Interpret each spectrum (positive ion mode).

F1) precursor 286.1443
115.0540  0.12 <C9H7+ loss of C8H13NO3>;
135.0433  0.13 <C8H7O2+ loss of C9H13NO>;
143.0487  0.09 <C10H7O+ loss of C7H13NO2>;
159.0441  0.02 <C10H7O2+ loss of C7H13NO>;
171.0443  0.09 <C11H7O2+ loss of C6H13NO>;
173.0604  0.04 <C11H9O2+ from *C=CC=Cc1ccc2c(c1)OCO2>;
201.0545  0.62 <C12H9O3+ from *C(=O)C=CC=Cc1ccc2c(c1)OCO2>;
209.1163  0.05;
244.1160  0.02;
251.1290  0.03;
286.1443  1.00 <C17H20NO3+ precursor>
-> [M+H]+ of Piperine (C17H19NO3); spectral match. O=C(C=CC=Cc1ccc2c(c1)OCO2)N1CCCCC1. Retention time: 0.6 min.

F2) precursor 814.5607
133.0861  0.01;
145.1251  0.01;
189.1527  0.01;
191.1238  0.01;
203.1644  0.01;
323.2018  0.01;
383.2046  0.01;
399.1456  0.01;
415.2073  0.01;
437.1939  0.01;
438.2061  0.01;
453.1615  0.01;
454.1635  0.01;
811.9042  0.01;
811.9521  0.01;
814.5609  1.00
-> Not annotated. Retention time: 0.8 min.

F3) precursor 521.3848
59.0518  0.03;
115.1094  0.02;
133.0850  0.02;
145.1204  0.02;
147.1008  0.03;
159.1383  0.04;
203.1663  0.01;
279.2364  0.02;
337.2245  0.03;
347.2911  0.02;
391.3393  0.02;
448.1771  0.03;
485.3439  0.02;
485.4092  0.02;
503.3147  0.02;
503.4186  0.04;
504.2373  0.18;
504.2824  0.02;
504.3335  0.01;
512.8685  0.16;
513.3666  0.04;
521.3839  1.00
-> Unassigned. Retention time: 1.1 min.

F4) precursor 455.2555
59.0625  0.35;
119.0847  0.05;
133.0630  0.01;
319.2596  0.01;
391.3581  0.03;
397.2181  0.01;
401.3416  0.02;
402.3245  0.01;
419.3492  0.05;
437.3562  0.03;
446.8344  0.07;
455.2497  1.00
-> No confident match or formula. Retention time: 1.2 min.

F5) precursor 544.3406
86.0972  0.01;
104.1073  0.06 <C5H14NO+>;
124.9994  0.01 <C2H6O4P+>;
184.0732  0.24 <C5H15NO4P+>;
258.1102  0.01;
484.2526  0.01;
485.2537  0.06;
526.3296  0.13 <C28H49NO6P+ loss of H2O>;
542.6072  0.02;
544.3390  1.00 <C28H51NO7P+ precursor>
-> [M+H]+ of LPC 20:4, C28H50NO7P (rule-based lipid annotation). Retention time: 1.4 min.

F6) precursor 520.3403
86.0974  0.01;
104.1072  0.06 <C5H14NO+>;
124.9992  0.01 <C2H6O4P+>;
184.0732  0.25 <C5H15NO4P+>;
337.2746  0.01;
461.2574  0.02;
502.3306  0.12 <C26H49NO6P+ loss of H2O>;
518.6852  0.01;
520.3403  1.00 <C26H51NO7P+ precursor>
-> Lipid: LPC 18:2 (C26H50NO7P, [M+H]+). Double-bond position and branching are not determined. Retention time: 1.5 min.

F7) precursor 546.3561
104.1071  0.04 <C5H14NO+>;
124.9995  0.01;
184.0733  0.26 <C5H15NO4P+>;
528.3466  0.11 <C28H51NO6P+ loss of H2O>;
529.3757  0.01;
544.6189  0.01;
546.3572  1.00 <C28H53NO7P+ precursor>
-> Level 3: LPC 20:3 | C28H52NO7P | [M+H]+. Retention time: 1.5 min.

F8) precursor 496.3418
86.0972  0.06 <C5H12N+>;
104.1070  0.19 <C5H14NO+>;
124.9997  0.09 <C2H6O4P+>;
166.0622  0.05 <C5H13NO3P+>;
184.0725  0.63 <C5H15NO4P+>;
258.1101  0.07 <C8H21NO6P+>;
313.2740  0.15 <C19H37O3+ loss of C5H14NO4P>;
419.2561  0.06 <C21H40O6P+ loss of C3H11NO>;
478.3289  0.74 <C24H49NO6P+ loss of H2O>;
494.7639  0.08;
496.3394  1.00 <C24H51NO7P+ precursor>
-> Fragments are those of a lysophosphatidylcholine. Mass fits LPC 16:0, C24H50NO7P, as [M+H]+. Retention time: 1.6 min.

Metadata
Sample origin: Homo sapiens
Clinical group: fatty liver disease (NAFLD)
Time: 1 month
Material: serum
Treatment: subcutaneous leptin
Method: positive mode QTOF
Title: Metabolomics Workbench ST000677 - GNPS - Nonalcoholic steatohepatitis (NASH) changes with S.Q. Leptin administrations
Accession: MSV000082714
